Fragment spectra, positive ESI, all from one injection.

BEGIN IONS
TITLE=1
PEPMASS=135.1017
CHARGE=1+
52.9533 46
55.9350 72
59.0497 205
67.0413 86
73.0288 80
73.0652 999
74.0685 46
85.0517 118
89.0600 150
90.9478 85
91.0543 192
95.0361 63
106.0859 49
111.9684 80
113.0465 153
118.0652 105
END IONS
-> Ion C6H15O3+, likely [M+H]+ of C6H14O3; structure open. (p = 0.99). RT = 166 s

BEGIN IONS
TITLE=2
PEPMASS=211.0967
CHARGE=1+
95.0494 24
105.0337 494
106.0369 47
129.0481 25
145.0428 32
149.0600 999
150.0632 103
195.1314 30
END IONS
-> Peaks explained: 149.0600 C9H9O2+, 105.0337 C7H5O+. Ion C11H15O4+, likely [M+H]+ of C11H14O4; structure open. (p = 0.99). RT = 174 s.
Candidates for C11H14O4 [M+H]+, with the chance of each: 2-(2-Hydroxyethoxy)ethyl benzoate, O=C(OCCOCCO)c1ccccc1 57% | something else 43%

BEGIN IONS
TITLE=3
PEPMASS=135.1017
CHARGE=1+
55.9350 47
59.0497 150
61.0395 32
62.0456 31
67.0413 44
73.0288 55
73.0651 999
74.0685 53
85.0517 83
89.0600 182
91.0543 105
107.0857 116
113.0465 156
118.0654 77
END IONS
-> Ion C6H15O3+, likely [M+H]+ of C6H14O3; structure open. Class: Organooxygen compounds. (p = 0.97). RT = 177 s

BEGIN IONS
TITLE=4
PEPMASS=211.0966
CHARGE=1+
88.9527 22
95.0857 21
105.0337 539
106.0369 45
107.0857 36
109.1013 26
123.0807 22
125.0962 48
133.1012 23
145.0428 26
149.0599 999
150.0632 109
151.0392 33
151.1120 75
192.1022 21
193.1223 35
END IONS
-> Peaks explained: 149.0599 C9H9O2+, 105.0337 C7H5O+. Ion C11H15O4+, likely [M+H]+ of C11H14O4; structure open. Class: Benzene and substituted derivatives. (p = 0.97). RT = 188 s.
Candidates for C11H14O4 [M+H]+, with the chance of each: 2-(2-Hydroxyethoxy)ethyl benzoate, O=C(OCCOCCO)c1ccccc1 55% | something else 45%

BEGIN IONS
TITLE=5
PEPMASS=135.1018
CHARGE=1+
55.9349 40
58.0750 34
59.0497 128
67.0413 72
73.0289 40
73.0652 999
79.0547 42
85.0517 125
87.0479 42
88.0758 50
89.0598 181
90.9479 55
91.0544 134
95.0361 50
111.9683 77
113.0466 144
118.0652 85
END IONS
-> Fragments: 89.0598 C4H9O2+, 73.0652 C4H9O+, 73.0289 C3H5O2+, 59.0497 C3H7O+. Ion C6H15O3+, likely [M+H]+ of C6H14O3; structure open. Class: Organooxygen compounds. (p = 0.97). RT = 188 s

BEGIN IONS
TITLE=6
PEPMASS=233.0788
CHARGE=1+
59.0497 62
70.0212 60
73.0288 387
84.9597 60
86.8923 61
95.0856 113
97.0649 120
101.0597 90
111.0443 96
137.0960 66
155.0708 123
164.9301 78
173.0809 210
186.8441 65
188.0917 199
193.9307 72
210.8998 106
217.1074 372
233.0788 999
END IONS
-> Ion C11H14NaO4+, likely [M+Na]+ of C11H14O4; structure open. Class: Benzene and substituted derivatives. This ion alone may not settle the call. (p = 0.91). RT = 208 s

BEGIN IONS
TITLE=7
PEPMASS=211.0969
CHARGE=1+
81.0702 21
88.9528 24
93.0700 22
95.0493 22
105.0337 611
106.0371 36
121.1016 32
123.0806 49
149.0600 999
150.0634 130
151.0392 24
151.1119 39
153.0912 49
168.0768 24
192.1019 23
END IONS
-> Main product ions: 149.0600 C9H9O2+, 105.0337 C7H5O+. Ion C11H15O4+, likely [M+H]+ of C11H14O4; structure open. Class: Benzene and substituted derivatives. (p = 0.97). RT = 218 s.
Candidates for C11H14O4 [M+H]+, with the chance of each: 2-(2-Hydroxyethoxy)ethyl benzoate, O=C(OCCOCCO)c1ccccc1 56% | something else 44%

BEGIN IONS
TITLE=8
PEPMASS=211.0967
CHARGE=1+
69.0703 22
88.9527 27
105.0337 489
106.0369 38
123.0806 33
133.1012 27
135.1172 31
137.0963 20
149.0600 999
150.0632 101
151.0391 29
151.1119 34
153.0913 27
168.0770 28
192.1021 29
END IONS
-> Ion C11H15O4+, likely [M+H]+ of C11H14O4; structure open. Class: Benzene and substituted derivatives. (p = 0.97). RT = 228 s.
Candidates for C11H14O4 [M+H]+, with the chance of each: 2-(2-Hydroxyethoxy)ethyl benzoate, O=C(OCCOCCO)c1ccccc1 55% | something else 45%

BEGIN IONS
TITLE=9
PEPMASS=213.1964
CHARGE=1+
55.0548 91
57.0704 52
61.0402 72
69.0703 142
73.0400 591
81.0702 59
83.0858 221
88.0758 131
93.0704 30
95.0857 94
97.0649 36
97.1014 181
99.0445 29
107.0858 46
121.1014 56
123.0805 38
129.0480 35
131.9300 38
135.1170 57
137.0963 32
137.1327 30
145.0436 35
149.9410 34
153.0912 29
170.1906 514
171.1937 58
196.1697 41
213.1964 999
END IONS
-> Ion C12H25N2O+, likely [M+H]+ of C12H24N2O; structure open. (p = 0.92). RT = 230 s.
Candidates for C12H24N2O [M+H]+, with the chance of each: C=CCCCCCCCCCNC(N)=O (in silico) 20% | 5-nonyl-4,5-dihydro-1,3-oxazol-2-amine, CCCCCCCCCC1CN=C(N)O1 5% | something else 75%

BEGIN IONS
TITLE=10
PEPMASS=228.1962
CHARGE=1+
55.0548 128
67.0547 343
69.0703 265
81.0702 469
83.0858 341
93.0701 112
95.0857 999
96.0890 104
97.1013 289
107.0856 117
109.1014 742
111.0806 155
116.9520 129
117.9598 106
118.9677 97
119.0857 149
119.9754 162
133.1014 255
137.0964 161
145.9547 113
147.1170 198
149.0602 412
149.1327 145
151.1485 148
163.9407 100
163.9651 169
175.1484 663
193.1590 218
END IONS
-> Fragments: 175.1484 C13H19+, 109.1014 C8H13+, 95.0857 C7H11+, 83.0858 C6H11+, 81.0702 C6H9+, 67.0547 C5H7+. Ion formula C13H26NO2+; adduct and structure open. (p = 1.00). RT = 232 s

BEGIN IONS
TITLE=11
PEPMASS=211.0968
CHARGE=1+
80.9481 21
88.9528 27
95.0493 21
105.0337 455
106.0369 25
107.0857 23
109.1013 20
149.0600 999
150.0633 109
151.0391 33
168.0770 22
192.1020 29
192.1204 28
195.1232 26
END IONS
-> Ion C11H15O4+, likely [M+H]+ of C11H14O4; structure open. Class: Benzene and substituted derivatives. (p = 0.98). RT = 250 s.
Candidates for C11H14O4 [M+H]+, with the chance of each: 2-(2-Hydroxyethoxy)ethyl benzoate, O=C(OCCOCCO)c1ccccc1 56% | something else 44%

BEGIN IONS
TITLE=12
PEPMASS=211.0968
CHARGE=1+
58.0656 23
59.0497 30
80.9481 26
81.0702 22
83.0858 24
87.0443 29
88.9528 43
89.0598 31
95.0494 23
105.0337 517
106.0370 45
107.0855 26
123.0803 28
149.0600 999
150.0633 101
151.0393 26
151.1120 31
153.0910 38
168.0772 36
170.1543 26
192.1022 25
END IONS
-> Ion C11H15O4+, likely [M+H]+ of C11H14O4; structure open. Class: Benzene and substituted derivatives. (p = 0.96). RT = 270 s.
Candidates for C11H14O4 [M+H]+, with the chance of each: 2-(2-Hydroxyethoxy)ethyl benzoate, O=C(OCCOCCO)c1ccccc1 55% | something else 45%

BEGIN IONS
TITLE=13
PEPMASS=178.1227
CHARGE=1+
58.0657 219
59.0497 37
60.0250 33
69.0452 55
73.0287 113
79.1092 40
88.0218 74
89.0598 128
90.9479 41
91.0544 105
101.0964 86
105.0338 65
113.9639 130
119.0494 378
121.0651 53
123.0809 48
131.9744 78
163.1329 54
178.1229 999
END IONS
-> Ion formula C11H16NO+; adduct and structure open. (p = 1.00). RT = 279 s.
Candidates for C11H16NO [M]+, with the chance of each: trimethyl(phenacyl)azanium, C[N+](C)(C)CC(=O)c1ccccc1 26% | (2-formylphenyl)methyl-trimethylazanium, C[N+](C)(C)Cc1ccccc1C=O 20% | (3-formylphenyl)methyl-trimethylazanium, C[N+](C)(C)Cc1cccc(C=O)c1 13% | [(E)-2-(4-hydroxyphenyl)ethenyl]-trimethylazanium, C[N+](C)(C)C=Cc1ccc(O)cc1 12% | (4-formylphenyl)methyl-trimethylazanium, C[N+](C)(C)Cc1ccc(C=O)cc1 5% | something else 24%

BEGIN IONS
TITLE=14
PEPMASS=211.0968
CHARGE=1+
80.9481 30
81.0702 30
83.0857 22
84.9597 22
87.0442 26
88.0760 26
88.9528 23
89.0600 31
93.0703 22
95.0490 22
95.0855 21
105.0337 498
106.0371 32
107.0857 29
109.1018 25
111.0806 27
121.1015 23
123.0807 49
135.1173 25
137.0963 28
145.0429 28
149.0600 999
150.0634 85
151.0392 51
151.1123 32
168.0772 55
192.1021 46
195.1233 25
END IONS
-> Ion C11H15O4+, likely [M+H]+ of C11H14O4; structure open. Class: Benzene and substituted derivatives. (p = 0.95). RT = 282 s.
Candidates for C11H14O4 [M+H]+, with the chance of each: 2-(2-Hydroxyethoxy)ethyl benzoate, O=C(OCCOCCO)c1ccccc1 55% | something else 45%

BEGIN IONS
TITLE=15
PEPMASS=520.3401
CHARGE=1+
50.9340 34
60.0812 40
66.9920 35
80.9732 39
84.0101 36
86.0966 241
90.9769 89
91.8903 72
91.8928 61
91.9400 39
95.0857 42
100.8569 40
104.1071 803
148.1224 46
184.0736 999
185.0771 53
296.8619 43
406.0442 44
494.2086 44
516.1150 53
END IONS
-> Peaks explained: 184.0736 C5H15NO4P+, 104.1071 C5H14NO+. lysophosphatidylcholine; LPC 18:2; C26H50NO7P; [M+H]+. RT = 284 s

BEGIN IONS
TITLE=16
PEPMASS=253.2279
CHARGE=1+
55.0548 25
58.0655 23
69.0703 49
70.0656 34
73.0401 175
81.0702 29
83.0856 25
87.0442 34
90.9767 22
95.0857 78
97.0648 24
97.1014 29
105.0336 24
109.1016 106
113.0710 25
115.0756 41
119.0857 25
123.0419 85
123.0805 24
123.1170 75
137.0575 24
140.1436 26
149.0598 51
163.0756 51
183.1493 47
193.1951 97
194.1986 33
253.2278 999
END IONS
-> Assigned ions: 193.1951 C14H25+, 123.1170 C9H15+, 109.1016 C8H13+, 95.0857 C7H11+, 73.0401 C2H5N2O+, 69.0703 C5H9+. Ion formula C15H29N2O+; adduct and structure open. (p = 0.97). RT = 287 s

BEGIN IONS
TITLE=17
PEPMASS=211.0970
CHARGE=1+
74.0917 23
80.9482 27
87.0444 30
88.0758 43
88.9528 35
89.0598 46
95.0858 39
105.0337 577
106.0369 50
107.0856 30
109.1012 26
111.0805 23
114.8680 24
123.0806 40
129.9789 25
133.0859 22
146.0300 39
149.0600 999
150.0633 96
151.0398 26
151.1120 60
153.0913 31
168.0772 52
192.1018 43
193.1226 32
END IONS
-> Fragment formulas: 149.0600 C9H9O2+, 105.0337 C7H5O+, 89.0598 C4H9O2+. Ion C11H15O4+, likely [M+H]+ of C11H14O4; structure open. Class: Benzene and substituted derivatives. (p = 0.96). RT = 294 s.
Candidates for C11H14O4 [M+H]+, with the chance of each: 2-(2-Hydroxyethoxy)ethyl benzoate, O=C(OCCOCCO)c1ccccc1 55% | something else 45%

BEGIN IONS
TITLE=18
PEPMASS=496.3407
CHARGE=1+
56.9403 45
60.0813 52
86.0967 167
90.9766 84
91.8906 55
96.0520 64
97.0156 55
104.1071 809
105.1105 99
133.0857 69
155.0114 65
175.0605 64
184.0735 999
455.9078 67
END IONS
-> LPC 16:0, C24H50NO7P, [M+H]+; lysophosphatidylcholine by its class-specific fragments. RT = 295 s

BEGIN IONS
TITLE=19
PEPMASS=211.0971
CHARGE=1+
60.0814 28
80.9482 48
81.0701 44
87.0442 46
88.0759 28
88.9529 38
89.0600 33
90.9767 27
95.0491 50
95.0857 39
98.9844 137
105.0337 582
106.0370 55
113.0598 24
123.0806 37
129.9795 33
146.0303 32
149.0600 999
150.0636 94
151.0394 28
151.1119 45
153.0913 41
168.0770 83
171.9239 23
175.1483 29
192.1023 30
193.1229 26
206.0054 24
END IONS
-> Ion C11H15O4+, likely [M+H]+ of C11H14O4; structure open. Class: Benzene and substituted derivatives. (p = 0.95). RT = 306 s.
Candidates for C11H14O4 [M+H]+, with the chance of each: 2-(2-Hydroxyethoxy)ethyl benzoate, O=C(OCCOCCO)c1ccccc1 55% | something else 45%

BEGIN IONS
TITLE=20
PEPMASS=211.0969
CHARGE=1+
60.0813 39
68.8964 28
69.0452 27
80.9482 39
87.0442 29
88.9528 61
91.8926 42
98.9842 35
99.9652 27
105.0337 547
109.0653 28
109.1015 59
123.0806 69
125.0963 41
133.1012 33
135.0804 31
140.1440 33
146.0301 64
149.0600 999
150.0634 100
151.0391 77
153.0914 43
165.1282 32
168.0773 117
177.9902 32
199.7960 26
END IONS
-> Main product ions: 149.0600 C9H9O2+, 105.0337 C7H5O+. Ion C11H15O4+, likely [M+H]+ of C11H14O4; structure open. Class: Benzene and substituted derivatives. (p = 0.94). RT = 325 s.
Candidates for C11H14O4 [M+H]+, with the chance of each: 2-(2-Hydroxyethoxy)ethyl benzoate, O=C(OCCOCCO)c1ccccc1 54% | something else 46%

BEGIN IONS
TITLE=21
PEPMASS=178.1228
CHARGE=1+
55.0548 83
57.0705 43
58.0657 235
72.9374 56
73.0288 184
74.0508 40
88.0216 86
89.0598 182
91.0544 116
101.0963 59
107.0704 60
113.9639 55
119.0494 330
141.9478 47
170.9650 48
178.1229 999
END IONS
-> Main product ions: 119.0494 C8H7O+, 91.0544 C7H7+, 58.0657 C3H8N+, 55.0548 C4H7+. Ion formula C11H16NO+; adduct and structure open. (p = 1.00). RT = 344 s.
Candidates for C11H16NO [M]+, with the chance of each: trimethyl(phenacyl)azanium, C[N+](C)(C)CC(=O)c1ccccc1 26% | (2-formylphenyl)methyl-trimethylazanium, C[N+](C)(C)Cc1ccccc1C=O 20% | (3-formylphenyl)methyl-trimethylazanium, C[N+](C)(C)Cc1cccc(C=O)c1 13% | [(E)-2-(4-hydroxyphenyl)ethenyl]-trimethylazanium, C[N+](C)(C)C=Cc1ccc(O)cc1 12% | (4-formylphenyl)methyl-trimethylazanium, C[N+](C)(C)Cc1ccc(C=O)cc1 5% | something else 24%

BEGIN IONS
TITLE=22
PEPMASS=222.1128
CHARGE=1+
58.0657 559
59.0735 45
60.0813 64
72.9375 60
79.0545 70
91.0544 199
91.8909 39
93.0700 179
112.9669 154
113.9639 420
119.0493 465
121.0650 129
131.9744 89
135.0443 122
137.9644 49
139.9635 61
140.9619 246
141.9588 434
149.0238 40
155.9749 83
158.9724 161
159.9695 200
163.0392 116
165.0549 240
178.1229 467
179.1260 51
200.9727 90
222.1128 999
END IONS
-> Ion formula C12H16NO3+; adduct and structure open. (p = 1.00). RT = 357 s

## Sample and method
MS platform: Q Exactive
Study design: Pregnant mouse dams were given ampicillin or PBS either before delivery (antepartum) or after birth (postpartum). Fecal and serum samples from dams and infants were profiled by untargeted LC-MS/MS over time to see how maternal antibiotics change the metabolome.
Run type: blank
Method: C18 positive mode DDA Q Exactive
Dataset: Maternal Infant Mouse Antibiotics
